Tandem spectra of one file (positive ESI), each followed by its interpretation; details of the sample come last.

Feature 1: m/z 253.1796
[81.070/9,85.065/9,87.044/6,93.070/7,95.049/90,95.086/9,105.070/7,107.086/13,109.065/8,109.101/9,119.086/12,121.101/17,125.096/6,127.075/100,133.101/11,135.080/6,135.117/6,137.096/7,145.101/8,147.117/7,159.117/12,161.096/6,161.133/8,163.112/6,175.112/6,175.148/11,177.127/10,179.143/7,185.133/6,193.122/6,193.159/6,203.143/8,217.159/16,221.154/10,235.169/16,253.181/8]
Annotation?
Ion C15H25O3+, likely [M+H]+ of C15H24O3; structure open. Elutes at 328 s.
Peak assignments: 253.181 = C15H25O3+ precursor; 235.169 = C15H23O2+ loss of H2O; 221.154 = C14H21O2+ loss of CH4O; 217.159 = C15H21O+ loss of 2 H2O; 203.143 = C14H19O+ loss of CH6O2; 193.159 = C13H21O+ loss of C2H4O2; 193.122 = C12H17O2+ loss of C3H8O; 185.133 = C14H17+ loss of CH8O3; 179.143 = C12H19O+ loss of C3H6O2; 177.127 = C12H17O+ loss of C3H8O2; 175.148 = C13H19+ loss of C2H6O3; 175.112 = C12H15O+ loss of C3H10O2; 163.112 = C11H15O+ loss of C4H10O2; 161.133 = C12H17+ loss of C3H8O3; 159.117 = C12H15+ loss of C3H10O3; 147.117 = C11H15+; 137.096 = C9H13O+; 135.117 = C10H15+; 135.080 = C9H11O+; 133.101 = C10H13+; 127.075 = C7H11O2+; 125.096 = C8H13O+; 121.101 = C9H13+; 119.086 = C9H11+; 109.101 = C8H13+; 109.065 = C7H9O+; 107.086 = C8H11+; 105.070 = C8H9+; 95.086 = C7H11+; 95.049 = C6H7O+; 93.070 = C7H9+; 87.044 = C4H7O2+; 85.065 = C5H9O+; 81.070 = C6H9+

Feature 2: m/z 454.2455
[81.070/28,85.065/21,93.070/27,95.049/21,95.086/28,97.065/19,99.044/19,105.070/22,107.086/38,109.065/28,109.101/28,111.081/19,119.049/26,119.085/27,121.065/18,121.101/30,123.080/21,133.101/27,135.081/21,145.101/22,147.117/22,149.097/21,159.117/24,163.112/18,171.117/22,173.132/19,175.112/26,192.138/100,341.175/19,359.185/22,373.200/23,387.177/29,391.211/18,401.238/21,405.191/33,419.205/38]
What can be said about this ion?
Ion formula C23H36NO8+; adduct and structure open. Elutes at 324 s.
Peak assignments: 405.191 = C22H29O7+ loss of CH7NO; 391.211 = C22H31O6+ loss of CH5NO2; 373.200 = C22H29O5+ loss of CH7NO3; 359.185 = C21H27O5+ loss of C2H9NO3; 341.175 = C21H25O4+; 192.138 = C12H18NO+; 175.112 = C12H15O+; 173.132 = C13H17+; 171.117 = C13H15+; 163.112 = C11H15O+; 159.117 = C12H15+; 149.097 = C10H13O+; 147.117 = C11H15+; 145.101 = C11H13+; 135.081 = C9H11O+; 133.101 = C10H13+; 123.080 = C8H11O+; 121.101 = C9H13+; 121.065 = C8H9O+; 119.085 = C9H11+; 119.049 = C8H7O+; 111.081 = C7H11O+; 109.101 = C8H13+; 109.065 = C7H9O+; 107.086 = C8H11+; 105.070 = C8H9+; 99.044 = C5H7O2+; 97.065 = C6H9O+; 95.086 = C7H11+; 95.049 = C6H7O+; 93.070 = C7H9+; 85.065 = C5H9O+; 81.070 = C6H9+

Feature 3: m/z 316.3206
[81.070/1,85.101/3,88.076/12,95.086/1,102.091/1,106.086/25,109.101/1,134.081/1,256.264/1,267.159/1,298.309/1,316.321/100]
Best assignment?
Ion formula C19H42NO2+; adduct and structure open. Elutes at 328 s.
Peak assignments: 316.321 = C19H42NO2+ precursor; 85.101 = C6H13+

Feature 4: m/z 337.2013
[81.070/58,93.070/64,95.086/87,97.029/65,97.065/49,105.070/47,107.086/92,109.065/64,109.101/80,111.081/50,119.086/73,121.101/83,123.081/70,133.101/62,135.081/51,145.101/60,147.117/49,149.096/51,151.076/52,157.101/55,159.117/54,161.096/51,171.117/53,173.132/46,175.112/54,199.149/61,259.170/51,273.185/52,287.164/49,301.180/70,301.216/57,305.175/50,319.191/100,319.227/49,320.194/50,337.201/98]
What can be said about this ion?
Ion formula probably C19H29O5+. Elutes at 325 s.
Peak assignments: 337.201 = C19H29O5+ precursor; 319.191 = C19H27O4+ loss of H2O; 305.175 = C18H25O4+ loss of CH4O; 301.180 = C19H25O3+ loss of 2 H2O; 287.164 = C18H23O3+ loss of CH6O2; 273.185 = C18H25O2+ loss of CH2O2 + H2O; 259.170 = C17H23O2+ loss of C2H6O3; 199.149 = C15H19+; 175.112 = C12H15O+; 173.132 = C13H17+; 171.117 = C13H15+; 161.096 = C11H13O+; 159.117 = C12H15+; 157.101 = C12H13+; 151.076 = C9H11O2+; 149.096 = C10H13O+; 147.117 = C11H15+; 145.101 = C11H13+; 135.081 = C9H11O+; 133.101 = C10H13+; 123.081 = C8H11O+; 121.101 = C9H13+; 119.086 = C9H11+; 111.081 = C7H11O+; 109.101 = C8H13+; 109.065 = C7H9O+; 107.086 = C8H11+; 105.070 = C8H9+; 97.065 = C6H9O+; 97.029 = C5H5O2+; 95.086 = C7H11+; 93.070 = C7H9+; 81.070 = C6H9+

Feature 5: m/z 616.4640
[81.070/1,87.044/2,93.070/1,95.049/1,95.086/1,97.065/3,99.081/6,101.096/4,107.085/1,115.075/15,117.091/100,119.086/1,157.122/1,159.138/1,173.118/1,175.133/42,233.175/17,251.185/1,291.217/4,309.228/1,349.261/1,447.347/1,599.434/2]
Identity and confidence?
[M+NH4]+ of C30H62O11: PPG (10), CC(O)COC(C)COC(C)COC(C)COC(C)COC(C)COC(C)COC(C)COC(C)COC(C)CO, or an isomer much like it. Likely class: Organooxygen compounds. Elutes at 329 s.
Ranked candidates for C30H62O11 [M+NH4]+: PPG (10), CC(O)COC(C)COC(C)COC(C)COC(C)COC(C)COC(C)COC(C)COC(C)COC(C)CO: 48%; CC(O)COC(C)COC(C)COC(C)COC(C)COCC(C)OCC(C)OCC(C)OCC(C)OCC(C)O: 10%; other: 42%
Peak assignments: 233.175 = C12H25O4+; 175.133 = C9H19O3+; 117.091 = C6H13O2+; 115.075 = C6H11O2+; 99.081 = C6H11O+

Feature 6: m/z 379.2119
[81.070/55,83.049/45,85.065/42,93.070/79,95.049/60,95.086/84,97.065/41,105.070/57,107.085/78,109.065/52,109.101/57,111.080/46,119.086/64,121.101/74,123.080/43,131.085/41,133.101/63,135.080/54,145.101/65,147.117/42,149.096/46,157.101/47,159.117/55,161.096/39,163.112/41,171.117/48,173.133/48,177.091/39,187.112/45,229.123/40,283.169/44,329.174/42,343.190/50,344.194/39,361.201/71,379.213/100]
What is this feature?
Ion C21H31O6+, likely [M+H]+ of C21H30O6; structure open. Elutes at 324 s.
Peak assignments: 379.213 = C21H31O6+ precursor; 361.201 = C21H29O5+ loss of H2O; 343.190 = C21H27O4+ loss of 2 H2O; 329.174 = C20H25O4+ loss of CH6O2; 283.169 = C19H23O2+ loss of C2H8O4; 229.123 = C15H17O2+; 187.112 = C13H15O+; 177.091 = C11H13O2+; 173.133 = C13H17+; 171.117 = C13H15+; 163.112 = C11H15O+; 161.096 = C11H13O+; 159.117 = C12H15+; 157.101 = C12H13+; 149.096 = C10H13O+; 147.117 = C11H15+; 145.101 = C11H13+; 135.080 = C9H11O+; 133.101 = C10H13+; 131.085 = C10H11+; 123.080 = C8H11O+; 121.101 = C9H13+; 119.086 = C9H11+; 111.080 = C7H11O+; 109.101 = C8H13+; 109.065 = C7H9O+; 107.085 = C8H11+; 105.070 = C8H9+; 97.065 = C6H9O+; 95.086 = C7H11+; 95.049 = C6H7O+; 93.070 = C7H9+; 85.065 = C5H9O+; 83.049 = C5H7O+; 81.070 = C6H9+

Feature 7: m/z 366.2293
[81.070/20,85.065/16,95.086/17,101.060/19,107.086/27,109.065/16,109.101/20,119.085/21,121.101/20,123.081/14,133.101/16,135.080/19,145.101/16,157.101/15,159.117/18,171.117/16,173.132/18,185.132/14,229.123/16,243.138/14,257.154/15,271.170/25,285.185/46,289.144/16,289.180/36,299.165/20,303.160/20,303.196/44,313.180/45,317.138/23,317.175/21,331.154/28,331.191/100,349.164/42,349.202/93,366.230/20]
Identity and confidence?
Ion C20H32NO5+, likely [M+NH4]+ of C20H28O5; structure open. Elutes at 326 s.
Peak assignments: 366.230 = C20H32NO5+ precursor; 349.202 = C20H29O5+ loss of NH3; 331.191 = C20H27O4+ loss of H2O + NH3; 317.175 = C19H25O4+ loss of CH7NO; 313.180 = C20H25O3+ loss of 2 H2O + NH3; 303.196 = C19H27O3+ loss of CH5NO2; 303.160 = C18H23O4+ loss of C2H9NO; 299.165 = C19H23O3+ loss of CH9NO2; 289.180 = C18H25O3+ loss of C2H7NO2; 289.144 = C17H21O4+ loss of C3H11NO; 285.185 = C19H25O2+ loss of CH7NO3; 271.170 = C18H23O2+ loss of C2H9NO3; 257.154 = C17H21O2+; 185.132 = C14H17+; 173.132 = C13H17+; 171.117 = C13H15+; 159.117 = C12H15+; 157.101 = C12H13+; 145.101 = C11H13+; 135.080 = C9H11O+; 133.101 = C10H13+; 123.081 = C8H11O+; 121.101 = C9H13+; 119.085 = C9H11+; 109.101 = C8H13+; 109.065 = C7H9O+; 107.086 = C8H11+; 101.060 = C5H9O2+; 95.086 = C7H11+; 85.065 = C5H9O+; 81.070 = C6H9+

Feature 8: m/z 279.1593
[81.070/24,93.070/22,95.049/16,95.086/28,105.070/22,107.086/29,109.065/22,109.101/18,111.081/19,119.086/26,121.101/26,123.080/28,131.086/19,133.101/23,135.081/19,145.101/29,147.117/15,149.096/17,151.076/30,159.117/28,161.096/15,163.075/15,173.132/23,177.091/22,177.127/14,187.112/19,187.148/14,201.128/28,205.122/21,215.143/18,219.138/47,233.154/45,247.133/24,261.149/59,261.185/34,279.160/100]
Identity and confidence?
Ion formula C16H23O4+; adduct and structure open. Elutes at 326 s.
Peak assignments: 279.160 = C16H23O4+ precursor; 261.149 = C16H21O3+ loss of H2O; 247.133 = C15H19O3+ loss of CH4O; 233.154 = C15H21O2+ loss of CH2O2; 219.138 = C14H19O2+ loss of C2H4O2; 215.143 = C15H19O+ loss of CH2O2 + H2O; 205.122 = C13H17O2+ loss of C3H6O2; 201.128 = C14H17O+ loss of C2H6O3; 187.148 = C14H19+ loss of C2H4O4; 187.112 = C13H15O+ loss of C3H8O3; 177.127 = C12H17O+; 177.091 = C11H13O2+; 173.132 = C13H17+; 163.075 = C10H11O2+; 161.096 = C11H13O+; 159.117 = C12H15+; 151.076 = C9H11O2+; 149.096 = C10H13O+; 147.117 = C11H15+; 145.101 = C11H13+; 135.081 = C9H11O+; 133.101 = C10H13+; 131.086 = C10H11+; 123.080 = C8H11O+; 121.101 = C9H13+; 119.086 = C9H11+; 111.081 = C7H11O+; 109.101 = C8H13+; 109.065 = C7H9O+; 107.086 = C8H11+; 105.070 = C8H9+; 95.086 = C7H11+; 95.049 = C6H7O+; 93.070 = C7H9+; 81.070 = C6H9+

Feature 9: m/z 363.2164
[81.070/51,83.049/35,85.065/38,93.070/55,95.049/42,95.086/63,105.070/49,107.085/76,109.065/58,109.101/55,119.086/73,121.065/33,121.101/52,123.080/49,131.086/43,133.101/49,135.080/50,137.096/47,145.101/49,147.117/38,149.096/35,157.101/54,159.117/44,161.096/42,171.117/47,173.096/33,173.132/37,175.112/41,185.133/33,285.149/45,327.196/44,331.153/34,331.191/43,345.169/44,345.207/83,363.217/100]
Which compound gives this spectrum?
Ion C21H31O5+, likely [M+H]+ of C21H30O5; structure open. Elutes at 327 s.
Peak assignments: 363.217 = C21H31O5+ precursor; 345.207 = C21H29O4+ loss of H2O; 331.191 = C20H27O4+ loss of CH4O; 327.196 = C21H27O3+ loss of 2 H2O; 285.149 = C18H21O3+ loss of C3H10O2; 185.133 = C14H17+; 175.112 = C12H15O+; 173.132 = C13H17+; 173.096 = C12H13O+; 171.117 = C13H15+; 161.096 = C11H13O+; 159.117 = C12H15+; 157.101 = C12H13+; 149.096 = C10H13O+; 147.117 = C11H15+; 145.101 = C11H13+; 137.096 = C9H13O+; 135.080 = C9H11O+; 133.101 = C10H13+; 131.086 = C10H11+; 123.080 = C8H11O+; 121.101 = C9H13+; 121.065 = C8H9O+; 119.086 = C9H11+; 109.101 = C8H13+; 109.065 = C7H9O+; 107.085 = C8H11+; 105.070 = C8H9+; 95.086 = C7H11+; 95.049 = C6H7O+; 93.070 = C7H9+; 85.065 = C5H9O+; 83.049 = C5H7O+; 81.070 = C6H9+

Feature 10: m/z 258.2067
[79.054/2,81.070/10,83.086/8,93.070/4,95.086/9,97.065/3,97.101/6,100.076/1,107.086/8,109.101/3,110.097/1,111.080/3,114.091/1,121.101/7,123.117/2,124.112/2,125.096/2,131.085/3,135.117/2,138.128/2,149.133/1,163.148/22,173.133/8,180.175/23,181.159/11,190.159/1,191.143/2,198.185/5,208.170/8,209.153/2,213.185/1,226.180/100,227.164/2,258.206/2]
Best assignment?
Ion C14H28NO3+, likely [M+H]+ of C14H27NO3; structure open. Likely class: Fatty Acyls. Elutes at 328 s.
Ranked candidates for C14H27NO3 [M+H]+: COC(=O)CCCCCCCCCCCC(N)=O (in silico): 9%; 14-amino-14-oxotetradecanoic acid, NC(=O)CCCCCCCCCCCCC(=O)O (in silico): 3%; other: 88%
Peak assignments: 258.206 = C14H28NO3+ precursor; 226.180 = C13H24NO2+ loss of CH4O; 208.170 = C13H22NO+ loss of CH6O2; 198.185 = C12H24NO+ loss of C2H4O2; 181.159 = C12H21O+ loss of C2H7NO2; 180.175 = C12H22N+ loss of C2H6O3; 173.133 = C13H17+ loss of CH11NO3; 163.148 = C12H19+ loss of C2H9NO3; 121.101 = C9H13+; 107.086 = C8H11+; 97.101 = C7H13+; 95.086 = C7H11+; 83.086 = C6H11+; 81.070 = C6H9+

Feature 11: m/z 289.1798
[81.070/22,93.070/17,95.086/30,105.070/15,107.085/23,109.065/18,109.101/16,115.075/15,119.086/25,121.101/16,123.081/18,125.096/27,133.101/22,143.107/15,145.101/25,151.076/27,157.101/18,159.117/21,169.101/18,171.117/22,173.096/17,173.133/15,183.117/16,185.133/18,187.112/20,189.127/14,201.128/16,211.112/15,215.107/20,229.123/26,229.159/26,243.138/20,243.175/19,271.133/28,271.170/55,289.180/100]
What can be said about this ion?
Ion formula C18H25O3+; adduct and structure open. Possibly an in-source product of scan 7. Elutes at 324 s.
Peak assignments: 289.180 = C18H25O3+ precursor; 271.170 = C18H23O2+ loss of H2O; 243.175 = C17H23O+ loss of CH2O2; 243.138 = C16H19O2+ loss of C2H6O; 229.159 = C16H21O+ loss of C2H4O2; 229.123 = C15H17O2+ loss of C3H8O; 215.107 = C14H15O2+ loss of C4H10O; 211.112 = C15H15O+ loss of C3H10O2; 201.128 = C14H17O+ loss of C4H8O2; 189.127 = C13H17O+; 187.112 = C13H15O+; 185.133 = C14H17+; 183.117 = C14H15+; 173.133 = C13H17+; 173.096 = C12H13O+; 171.117 = C13H15+; 169.101 = C13H13+; 159.117 = C12H15+; 157.101 = C12H13+; 151.076 = C9H11O2+; 145.101 = C11H13+; 143.107 = C8H15O2+; 133.101 = C10H13+; 125.096 = C8H13O+; 123.081 = C8H11O+; 121.101 = C9H13+; 119.086 = C9H11+; 115.075 = C6H11O2+; 109.101 = C8H13+; 109.065 = C7H9O+; 107.085 = C8H11+; 105.070 = C8H9+; 95.086 = C7H11+; 93.070 = C7H9+; 81.070 = C6H9+

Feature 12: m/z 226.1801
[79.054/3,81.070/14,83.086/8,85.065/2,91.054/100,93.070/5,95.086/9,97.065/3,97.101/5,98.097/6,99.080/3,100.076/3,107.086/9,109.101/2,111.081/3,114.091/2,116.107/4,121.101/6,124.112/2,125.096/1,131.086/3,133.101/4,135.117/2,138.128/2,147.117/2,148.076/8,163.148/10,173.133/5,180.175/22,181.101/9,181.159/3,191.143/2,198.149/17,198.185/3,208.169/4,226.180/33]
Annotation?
Ion formula C13H24NO2+; adduct and structure open. Co-elutes with scan 10, which gives this ion as a fragment: possibly formed in the source. Elutes at 329 s.
Peak assignments: 226.180 = C13H24NO2+ precursor; 198.149 = C11H20NO2+ loss of C2H4; 180.175 = C12H22N+ loss of CH2O2; 173.133 = C13H17+ loss of 2 H2O + NH3; 163.148 = C12H19+ loss of CH5NO2; 133.101 = C10H13+ loss of C3H11NO2; 121.101 = C9H13+; 107.086 = C8H11+; 98.097 = C6H12N+; 97.101 = C7H13+; 95.086 = C7H11+; 93.070 = C7H9+; 91.054 = C7H7+; 83.086 = C6H11+; 81.070 = C6H9+

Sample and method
Source given for the study: environmental samples
MS platform: Q Exactive
Study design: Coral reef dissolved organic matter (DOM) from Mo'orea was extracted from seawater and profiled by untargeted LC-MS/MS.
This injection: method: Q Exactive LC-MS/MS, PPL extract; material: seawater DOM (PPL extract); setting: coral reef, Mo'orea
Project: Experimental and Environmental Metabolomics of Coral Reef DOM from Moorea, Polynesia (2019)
